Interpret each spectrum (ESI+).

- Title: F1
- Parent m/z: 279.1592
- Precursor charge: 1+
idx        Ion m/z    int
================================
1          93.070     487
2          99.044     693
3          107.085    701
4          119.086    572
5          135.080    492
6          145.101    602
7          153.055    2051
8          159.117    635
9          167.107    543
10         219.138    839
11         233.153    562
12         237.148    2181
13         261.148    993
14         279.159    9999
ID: Composition C16H23O4+; not identified further. RT = 6.7 min.
Peak assignments: 279.159: C16H23O4+ (precursor); 261.148: C16H21O3+; 237.148: C14H21O3+; 233.153: C15H21O2+; 219.138: C14H19O2+; 167.107: C10H15O2+; 159.117: C12H15+; 153.055: C8H9O3+; 145.101: C11H13+; 135.080: C9H11O+; 119.086: C9H11+; 107.085: C8H11+; 99.044: C5H7O2+; 93.070: C7H9+

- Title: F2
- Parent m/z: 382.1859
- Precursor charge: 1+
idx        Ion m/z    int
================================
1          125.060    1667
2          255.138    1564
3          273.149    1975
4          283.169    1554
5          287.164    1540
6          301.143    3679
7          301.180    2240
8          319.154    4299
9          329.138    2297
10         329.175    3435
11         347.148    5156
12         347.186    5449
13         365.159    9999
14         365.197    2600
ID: Likely formula C19H24O7 ([M+NH4]+, ion C19H28NO7+). RT = 6.8 min.
Peak assignments: 365.159: C19H25O7+; 347.148: C19H23O6+; 329.138: C19H21O5+; 319.154: C18H23O5+; 301.143: C18H21O4+; 287.164: C18H23O3+; 273.149: C17H21O3+; 255.138: C17H19O2+; 125.060: C7H9O2+

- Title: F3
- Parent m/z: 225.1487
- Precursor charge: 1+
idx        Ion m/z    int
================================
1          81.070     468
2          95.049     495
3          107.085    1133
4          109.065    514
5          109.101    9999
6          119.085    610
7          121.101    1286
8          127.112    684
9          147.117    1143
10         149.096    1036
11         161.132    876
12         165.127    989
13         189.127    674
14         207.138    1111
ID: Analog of 7-methylidene-10-oxo-4-propan-2-ylundec-5-enoic acid (C=C(C=CC(CCC(=O)O)C(C)C)CCC(C)=O); mass difference -28.0313, -C2H4. 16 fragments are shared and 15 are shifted. So [M+H]+ of C13H20O3. Treat the relationship as a lead only. RT = 6.8 min.
Peak assignments: 207.138: C13H19O2+; 189.127: C13H17O+; 165.127: C11H17O+; 161.132: C12H17+; 149.096: C10H13O+; 147.117: C11H15+; 127.112: C8H15O+; 119.085: C9H11+; 109.101: C8H13+; 109.065: C7H9O+; 107.085: C8H11+; 95.049: C6H7O+; 81.070: C6H9+

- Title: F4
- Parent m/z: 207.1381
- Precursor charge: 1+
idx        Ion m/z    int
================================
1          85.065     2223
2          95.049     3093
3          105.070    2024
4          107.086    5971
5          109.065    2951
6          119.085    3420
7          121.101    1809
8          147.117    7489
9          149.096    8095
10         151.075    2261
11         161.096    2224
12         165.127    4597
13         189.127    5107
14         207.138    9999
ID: Composition C13H19O2+; not identified further. RT = 6.8 min.
Peak assignments: 207.138: C13H19O2+ (precursor); 189.127: C13H17O+; 165.127: C11H17O+; 161.096: C11H13O+; 151.075: C9H11O2+; 149.096: C10H13O+; 147.117: C11H15+; 119.085: C9H11+; 109.065: C7H9O+; 107.086: C8H11+; 105.070: C8H9+; 95.049: C6H7O+; 85.065: C5H9O+

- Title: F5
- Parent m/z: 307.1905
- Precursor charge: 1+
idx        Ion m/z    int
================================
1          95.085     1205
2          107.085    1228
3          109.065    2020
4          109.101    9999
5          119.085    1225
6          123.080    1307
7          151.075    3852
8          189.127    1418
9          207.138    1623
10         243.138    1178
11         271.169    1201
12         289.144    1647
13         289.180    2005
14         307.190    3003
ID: Composition C18H27O4+; not identified further. RT = 6.8 min.
Peak assignments: 307.190: C18H27O4+ (precursor); 289.180: C18H25O3+; 271.169: C18H23O2+; 243.138: C16H19O2+; 207.138: C13H19O2+; 189.127: C13H17O+; 151.075: C9H11O2+; 119.085: C9H11+; 109.101: C8H13+; 109.065: C7H9O+; 107.085: C8H11+; 95.085: C7H11+

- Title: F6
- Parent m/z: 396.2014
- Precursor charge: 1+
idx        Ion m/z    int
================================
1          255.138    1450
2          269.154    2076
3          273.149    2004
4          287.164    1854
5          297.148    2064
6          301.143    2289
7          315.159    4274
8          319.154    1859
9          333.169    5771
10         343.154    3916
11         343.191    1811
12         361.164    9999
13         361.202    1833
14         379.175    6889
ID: Likely formula C20H26O7 ([M+NH4]+, ion C20H30NO7+). RT = 6.8 min.
Peak assignments: 379.175: C20H27O7+; 361.164: C20H25O6+; 343.154: C20H23O5+; 333.169: C19H25O5+; 319.154: C18H23O5+; 315.159: C19H23O4+; 301.143: C18H21O4+; 297.148: C19H21O3+; 287.164: C18H23O3+; 273.149: C17H21O3+; 269.154: C18H21O2+; 255.138: C17H19O2+

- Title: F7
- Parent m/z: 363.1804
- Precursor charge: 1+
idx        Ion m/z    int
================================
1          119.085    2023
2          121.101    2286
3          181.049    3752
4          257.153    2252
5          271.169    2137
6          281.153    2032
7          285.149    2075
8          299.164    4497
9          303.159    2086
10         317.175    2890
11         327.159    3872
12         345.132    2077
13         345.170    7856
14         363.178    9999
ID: Likely formula C20H26O6 ([M+H]+, ion C20H27O6+). RT = 6.9 min.
Peak assignments: 363.178: C20H27O6+ (precursor); 345.170: C20H25O5+; 327.159: C20H23O4+; 317.175: C19H25O4+; 303.159: C18H23O4+; 299.164: C19H23O3+; 285.149: C18H21O3+; 281.153: C19H21O2+; 271.169: C18H23O2+; 257.153: C17H21O2+; 181.049: C9H9O4+; 119.085: C9H11+

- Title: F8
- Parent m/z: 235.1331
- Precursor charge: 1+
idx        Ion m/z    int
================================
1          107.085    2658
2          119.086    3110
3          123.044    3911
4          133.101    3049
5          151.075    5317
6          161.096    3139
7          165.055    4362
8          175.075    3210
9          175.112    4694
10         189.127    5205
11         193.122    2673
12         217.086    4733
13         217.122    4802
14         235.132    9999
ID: Composition C14H19O3+; not identified further. RT = 6.9 min.
Peak assignments: 235.132: C14H19O3+ (precursor); 217.122: C14H17O2+; 193.122: C12H17O2+; 189.127: C13H17O+; 175.112: C12H15O+; 175.075: C11H11O2+; 165.055: C9H9O3+; 161.096: C11H13O+; 151.075: C9H11O2+; 123.044: C7H7O2+; 119.086: C9H11+; 107.085: C8H11+

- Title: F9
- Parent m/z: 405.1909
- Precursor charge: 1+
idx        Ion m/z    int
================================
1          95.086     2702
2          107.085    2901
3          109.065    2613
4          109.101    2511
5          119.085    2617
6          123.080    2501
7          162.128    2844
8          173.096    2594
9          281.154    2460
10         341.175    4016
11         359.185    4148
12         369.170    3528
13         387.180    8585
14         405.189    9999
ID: Likely formula C22H28O7 ([M+H]+, ion C22H29O7+). RT = 7.0 min.
Peak assignments: 405.189: C22H29O7+ (precursor); 387.180: C22H27O6+; 369.170: C22H25O5+; 359.185: C21H27O5+; 341.175: C21H25O4+; 281.154: C19H21O2+; 173.096: C12H13O+; 119.085: C9H11+; 109.101: C8H13+; 109.065: C7H9O+; 107.085: C8H11+; 95.086: C7H11+

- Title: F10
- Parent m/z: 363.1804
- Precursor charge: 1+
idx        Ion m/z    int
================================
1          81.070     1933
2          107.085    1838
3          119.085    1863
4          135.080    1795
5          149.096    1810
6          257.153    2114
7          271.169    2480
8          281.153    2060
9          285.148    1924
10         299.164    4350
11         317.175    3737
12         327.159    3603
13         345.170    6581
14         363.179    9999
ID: Composition C20H27O6+; not identified further. RT = 7.0 min.
Peak assignments: 363.179: C20H27O6+ (precursor); 345.170: C20H25O5+; 327.159: C20H23O4+; 317.175: C19H25O4+; 299.164: C19H23O3+; 285.148: C18H21O3+; 281.153: C19H21O2+; 271.169: C18H23O2+; 257.153: C17H21O2+; 149.096: C10H13O+; 135.080: C9H11O+; 119.085: C9H11+; 107.085: C8H11+; 81.070: C6H9+

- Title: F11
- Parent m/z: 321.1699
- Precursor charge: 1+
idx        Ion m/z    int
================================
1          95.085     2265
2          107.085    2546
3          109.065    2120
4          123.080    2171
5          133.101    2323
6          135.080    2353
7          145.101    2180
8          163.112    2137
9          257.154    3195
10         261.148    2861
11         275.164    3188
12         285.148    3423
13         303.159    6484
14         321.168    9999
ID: Composition C18H25O5+; not identified further. RT = 7.0 min.
Peak assignments: 321.168: C18H25O5+ (precursor); 303.159: C18H23O4+; 285.148: C18H21O3+; 275.164: C17H23O3+; 261.148: C16H21O3+; 257.154: C17H21O2+; 163.112: C11H15O+; 145.101: C11H13+; 135.080: C9H11O+; 109.065: C7H9O+; 107.085: C8H11+; 95.085: C7H11+

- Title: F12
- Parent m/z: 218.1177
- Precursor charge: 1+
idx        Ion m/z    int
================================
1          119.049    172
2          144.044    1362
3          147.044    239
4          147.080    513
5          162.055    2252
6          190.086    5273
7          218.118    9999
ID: Likely formula C13H15NO2 ([M+H]+, ion C13H16NO2+). RT = 7.0 min.
Peak assignments: 218.118: C13H16NO2+ (precursor); 190.086: C11H12NO2+; 162.055: C9H8NO2+; 147.080: C10H11O+; 147.044: C9H7O2+; 144.044: C9H6NO+
Ranked candidates for C13H15NO2 [M+H]+: 2,4-diethoxyquinoline, CCOc1cc(OCC)c2ccccc2n1 (22%); other (78%)

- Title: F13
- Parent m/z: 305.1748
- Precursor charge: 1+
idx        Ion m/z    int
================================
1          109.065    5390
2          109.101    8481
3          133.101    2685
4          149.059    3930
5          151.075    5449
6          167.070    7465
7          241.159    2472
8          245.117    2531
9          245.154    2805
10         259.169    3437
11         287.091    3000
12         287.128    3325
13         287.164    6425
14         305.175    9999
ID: Composition C18H25O4+; not identified further. RT = 7.0 min.
Peak assignments: 305.175: C18H25O4+ (precursor); 287.164: C18H23O3+; 259.169: C17H23O2+; 245.154: C16H21O2+; 245.117: C15H17O3+; 241.159: C17H21O+; 167.070: C9H11O3+; 151.075: C9H11O2+; 149.059: C9H9O2+; 109.101: C8H13+; 109.065: C7H9O+

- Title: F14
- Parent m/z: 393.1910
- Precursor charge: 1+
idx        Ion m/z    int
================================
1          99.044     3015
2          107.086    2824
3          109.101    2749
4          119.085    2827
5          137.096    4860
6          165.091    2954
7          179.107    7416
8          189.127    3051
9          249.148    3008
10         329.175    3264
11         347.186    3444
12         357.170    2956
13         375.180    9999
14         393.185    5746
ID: Not annotated. RT = 7.0 min

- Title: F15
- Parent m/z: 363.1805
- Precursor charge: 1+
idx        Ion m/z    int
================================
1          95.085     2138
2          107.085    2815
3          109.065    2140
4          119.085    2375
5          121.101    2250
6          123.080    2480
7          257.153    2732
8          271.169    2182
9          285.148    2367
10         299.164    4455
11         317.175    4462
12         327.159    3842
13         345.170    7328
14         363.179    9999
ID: Composition C20H27O6+; not identified further. RT = 7.1 min.
Peak assignments: 363.179: C20H27O6+ (precursor); 345.170: C20H25O5+; 327.159: C20H23O4+; 317.175: C19H25O4+; 299.164: C19H23O3+; 285.148: C18H21O3+; 271.169: C18H23O2+; 257.153: C17H21O2+; 119.085: C9H11+; 109.065: C7H9O+; 107.085: C8H11+; 95.085: C7H11+

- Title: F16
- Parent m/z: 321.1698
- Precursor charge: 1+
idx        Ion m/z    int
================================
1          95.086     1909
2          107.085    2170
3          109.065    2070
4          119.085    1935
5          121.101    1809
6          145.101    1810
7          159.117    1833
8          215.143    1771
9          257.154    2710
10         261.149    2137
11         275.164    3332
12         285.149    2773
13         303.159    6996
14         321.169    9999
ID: Level 3: related to the [M+H-H2O]+ ion of artemisinin, CC1CCC2C(C)C(=O)OC3OC4(C)CCC1C32OO4, with +C3H4O (+56.0262 Da). (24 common, 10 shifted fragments) Ion formula C18H25O5+. Treat the relationship as a lead only. RT = 7.1 min.
Peak assignments: 321.169: C18H25O5+ (precursor); 303.159: C18H23O4+; 285.149: C18H21O3+; 275.164: C17H23O3+; 261.149: C16H21O3+; 257.154: C17H21O2+; 215.143: C15H19O+; 159.117: C12H15+; 145.101: C11H13+; 119.085: C9H11+; 109.065: C7H9O+; 107.085: C8H11+; 95.086: C7H11+

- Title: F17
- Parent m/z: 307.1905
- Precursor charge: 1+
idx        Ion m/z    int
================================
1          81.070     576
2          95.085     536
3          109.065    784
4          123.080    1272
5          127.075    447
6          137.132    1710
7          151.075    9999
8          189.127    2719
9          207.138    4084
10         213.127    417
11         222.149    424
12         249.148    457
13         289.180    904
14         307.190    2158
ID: Composition C18H27O4+; not identified further. RT = 7.1 min.
Peak assignments: 307.190: C18H27O4+ (precursor); 289.180: C18H25O3+; 249.148: C15H21O3+; 213.127: C15H17O+; 207.138: C13H19O2+; 189.127: C13H17O+; 151.075: C9H11O2+; 137.132: C10H17+; 127.075: C7H11O2+; 109.065: C7H9O+; 95.085: C7H11+; 81.070: C6H9+

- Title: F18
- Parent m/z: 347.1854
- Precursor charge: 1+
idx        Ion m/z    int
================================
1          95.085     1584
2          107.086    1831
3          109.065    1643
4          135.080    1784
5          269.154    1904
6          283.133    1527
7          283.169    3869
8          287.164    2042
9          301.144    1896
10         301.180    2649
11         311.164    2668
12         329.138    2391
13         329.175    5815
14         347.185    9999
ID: Composition C20H27O5+; not identified further. RT = 7.1 min.
Peak assignments: 347.185: C20H27O5+ (precursor); 329.175: C20H25O4+; 311.164: C20H23O3+; 301.180: C19H25O3+; 301.144: C18H21O4+; 287.164: C18H23O3+; 283.169: C19H23O2+; 283.133: C18H19O3+; 269.154: C18H21O2+; 135.080: C9H11O+; 109.065: C7H9O+; 107.086: C8H11+; 95.085: C7H11+

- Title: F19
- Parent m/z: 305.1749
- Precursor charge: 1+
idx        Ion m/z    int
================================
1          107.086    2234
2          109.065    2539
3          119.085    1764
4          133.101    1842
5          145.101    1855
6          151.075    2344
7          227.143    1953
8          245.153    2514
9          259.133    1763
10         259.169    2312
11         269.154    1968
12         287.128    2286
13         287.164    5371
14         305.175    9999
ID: Composition C18H25O4+; not identified further. RT = 7.1 min.
Peak assignments: 305.175: C18H25O4+ (precursor); 287.164: C18H23O3+; 269.154: C18H21O2+; 259.169: C17H23O2+; 259.133: C16H19O3+; 245.153: C16H21O2+; 227.143: C16H19O+; 151.075: C9H11O2+; 145.101: C11H13+; 119.085: C9H11+; 109.065: C7H9O+; 107.086: C8H11+

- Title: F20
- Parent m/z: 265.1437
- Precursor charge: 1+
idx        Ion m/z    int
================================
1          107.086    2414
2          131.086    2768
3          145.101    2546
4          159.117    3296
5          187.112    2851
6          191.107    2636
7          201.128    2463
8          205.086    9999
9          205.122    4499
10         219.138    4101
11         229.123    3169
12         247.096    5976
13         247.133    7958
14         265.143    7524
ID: Composition C15H21O4+; not identified further. RT = 7.2 min.
Peak assignments: 265.143: C15H21O4+ (precursor); 247.133: C15H19O3+; 229.123: C15H17O2+; 219.138: C14H19O2+; 205.122: C13H17O2+; 205.086: C12H13O3+; 201.128: C14H17O+; 191.107: C12H15O2+; 187.112: C13H15O+; 159.117: C12H15+; 145.101: C11H13+; 131.086: C10H11+; 107.086: C8H11+
Ranked candidates for C15H20O4 [M+H]+: CC(C(=O)O)=C1CCC2(C)CCC(=O)C(C)C2C1=O (20%); other (80%)

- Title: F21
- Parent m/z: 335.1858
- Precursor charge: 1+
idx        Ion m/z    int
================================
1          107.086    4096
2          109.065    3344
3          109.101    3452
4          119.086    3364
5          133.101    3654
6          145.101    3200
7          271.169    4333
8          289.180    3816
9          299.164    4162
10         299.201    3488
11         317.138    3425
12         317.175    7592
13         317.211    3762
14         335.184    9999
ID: Composition C19H27O5+; not identified further. RT = 7.2 min.
Peak assignments: 335.184: C19H27O5+ (precursor); 317.175: C19H25O4+; 299.164: C19H23O3+; 289.180: C18H25O3+; 271.169: C18H23O2+; 145.101: C11H13+; 119.086: C9H11+; 109.101: C8H13+; 109.065: C7H9O+; 107.086: C8H11+

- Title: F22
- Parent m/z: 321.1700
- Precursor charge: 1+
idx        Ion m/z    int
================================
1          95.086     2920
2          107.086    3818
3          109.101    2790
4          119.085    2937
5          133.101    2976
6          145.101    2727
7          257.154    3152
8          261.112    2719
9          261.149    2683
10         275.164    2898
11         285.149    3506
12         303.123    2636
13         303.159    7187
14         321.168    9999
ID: Likely formula C18H24O5 ([M+H]+, ion C18H25O5+). RT = 7.2 min.
Peak assignments: 321.168: C18H25O5+ (precursor); 303.159: C18H23O4+; 285.149: C18H21O3+; 275.164: C17H23O3+; 261.149: C16H21O3+; 261.112: C15H17O4+; 257.154: C17H21O2+; 145.101: C11H13+; 119.085: C9H11+; 109.101: C8H13+; 107.086: C8H11+; 95.086: C7H11+

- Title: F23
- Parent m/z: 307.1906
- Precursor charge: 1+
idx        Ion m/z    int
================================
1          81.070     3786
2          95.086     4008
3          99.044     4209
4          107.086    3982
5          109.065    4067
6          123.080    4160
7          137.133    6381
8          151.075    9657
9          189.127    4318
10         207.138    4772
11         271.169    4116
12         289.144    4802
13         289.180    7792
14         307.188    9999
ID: Not annotated. RT = 7.2 min

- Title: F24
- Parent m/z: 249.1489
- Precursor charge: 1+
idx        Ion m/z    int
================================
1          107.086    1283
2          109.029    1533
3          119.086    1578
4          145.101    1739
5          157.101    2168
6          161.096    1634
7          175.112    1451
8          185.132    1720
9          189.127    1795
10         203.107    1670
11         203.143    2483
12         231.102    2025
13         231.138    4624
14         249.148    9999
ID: Likely formula C15H20O3 ([M+H]+, ion C15H21O3+). Likely class: Prenol lipids. RT = 7.2 min.
Peak assignments: 249.148: C15H21O3+ (precursor); 231.138: C15H19O2+; 203.143: C14H19O+; 203.107: C13H15O2+; 189.127: C13H17O+; 185.132: C14H17+; 175.112: C12H15O+; 161.096: C11H13O+; 157.101: C12H13+; 145.101: C11H13+; 119.086: C9H11+; 109.029: C6H5O2+; 107.086: C8H11+

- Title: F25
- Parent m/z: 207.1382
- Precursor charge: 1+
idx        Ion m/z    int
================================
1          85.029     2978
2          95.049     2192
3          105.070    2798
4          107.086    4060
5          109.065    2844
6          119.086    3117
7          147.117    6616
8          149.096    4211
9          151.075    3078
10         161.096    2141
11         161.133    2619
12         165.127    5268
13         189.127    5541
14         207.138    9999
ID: Composition C13H19O2+; not identified further. May be an in-source fragment. RT = 7.2 min.
Peak assignments: 207.138: C13H19O2+ (precursor); 189.127: C13H17O+; 165.127: C11H17O+; 161.133: C12H17+; 161.096: C11H13O+; 151.075: C9H11O2+; 149.096: C10H13O+; 147.117: C11H15+; 119.086: C9H11+; 109.065: C7H9O+; 107.086: C8H11+; 105.070: C8H9+; 95.049: C6H7O+; 85.029: C4H5O2+

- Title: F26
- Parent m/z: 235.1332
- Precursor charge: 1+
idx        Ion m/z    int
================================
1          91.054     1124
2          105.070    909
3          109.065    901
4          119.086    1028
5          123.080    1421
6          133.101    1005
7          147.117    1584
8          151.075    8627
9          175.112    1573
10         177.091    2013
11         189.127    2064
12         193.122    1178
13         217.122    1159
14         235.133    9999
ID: Composition C14H19O3+; not identified further. RT = 7.2 min.
Peak assignments: 235.133: C14H19O3+ (precursor); 217.122: C14H17O2+; 193.122: C12H17O2+; 189.127: C13H17O+; 177.091: C11H13O2+; 175.112: C12H15O+; 151.075: C9H11O2+; 147.117: C11H15+; 119.086: C9H11+; 109.065: C7H9O+; 105.070: C8H9+; 91.054: C7H7+

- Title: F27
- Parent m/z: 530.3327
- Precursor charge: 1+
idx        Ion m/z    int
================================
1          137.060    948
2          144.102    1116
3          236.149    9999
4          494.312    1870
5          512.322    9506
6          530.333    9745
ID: Best ion formula, uncertain: C27H48NO9+. RT = 7.2 min.
Peak assignments: 530.333: C27H48NO9+ (precursor); 512.322: C27H46NO8+; 494.312: C27H44NO7+; 236.149: C10H22NO5+; 144.102: C7H14NO2+; 137.060: C8H9O2+

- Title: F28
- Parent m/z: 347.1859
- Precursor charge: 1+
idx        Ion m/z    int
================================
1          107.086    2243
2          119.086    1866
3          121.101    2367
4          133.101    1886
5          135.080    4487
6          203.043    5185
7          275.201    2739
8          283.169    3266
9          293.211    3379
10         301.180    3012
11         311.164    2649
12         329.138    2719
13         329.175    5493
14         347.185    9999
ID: Composition C20H27O5+; not identified further. RT = 7.3 min.
Peak assignments: 347.185: C20H27O5+ (precursor); 329.175: C20H25O4+; 311.164: C20H23O3+; 301.180: C19H25O3+; 283.169: C19H23O2+; 275.201: C18H27O2+; 135.080: C9H11O+; 119.086: C9H11+; 107.086: C8H11+

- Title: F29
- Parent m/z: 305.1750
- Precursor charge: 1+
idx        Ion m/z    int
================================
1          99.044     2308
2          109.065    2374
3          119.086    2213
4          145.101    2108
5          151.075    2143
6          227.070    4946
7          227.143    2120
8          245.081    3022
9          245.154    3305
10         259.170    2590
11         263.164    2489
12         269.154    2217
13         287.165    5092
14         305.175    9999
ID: Composition C18H25O4+; not identified further. RT = 7.3 min.
Peak assignments: 305.175: C18H25O4+ (precursor); 287.165: C18H23O3+; 269.154: C18H21O2+; 263.164: C16H23O3+; 259.170: C17H23O2+; 245.154: C16H21O2+; 227.143: C16H19O+; 151.075: C9H11O2+; 145.101: C11H13+; 119.086: C9H11+; 109.065: C7H9O+; 99.044: C5H7O2+

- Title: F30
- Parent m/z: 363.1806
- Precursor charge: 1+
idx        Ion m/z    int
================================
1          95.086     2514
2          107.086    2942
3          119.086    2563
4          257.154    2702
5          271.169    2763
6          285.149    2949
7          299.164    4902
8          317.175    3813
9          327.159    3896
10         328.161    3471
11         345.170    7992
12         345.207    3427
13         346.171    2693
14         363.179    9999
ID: Likely formula C20H26O6 ([M+H]+, ion C20H27O6+). RT = 7.3 min.
Peak assignments: 363.179: C20H27O6+ (precursor); 345.170: C20H25O5+; 327.159: C20H23O4+; 317.175: C19H25O4+; 299.164: C19H23O3+; 285.149: C18H21O3+; 271.169: C18H23O2+; 257.154: C17H21O2+; 119.086: C9H11+; 107.086: C8H11+; 95.086: C7H11+

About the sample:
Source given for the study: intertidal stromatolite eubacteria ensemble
Acquired on: Q Exactive
Preparation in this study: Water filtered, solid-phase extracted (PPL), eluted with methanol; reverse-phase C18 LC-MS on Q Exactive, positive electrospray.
Setting: stromatolite barrage pool
Site: S5
Method: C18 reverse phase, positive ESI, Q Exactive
Material: pool water (dissolved organic matter)
Project: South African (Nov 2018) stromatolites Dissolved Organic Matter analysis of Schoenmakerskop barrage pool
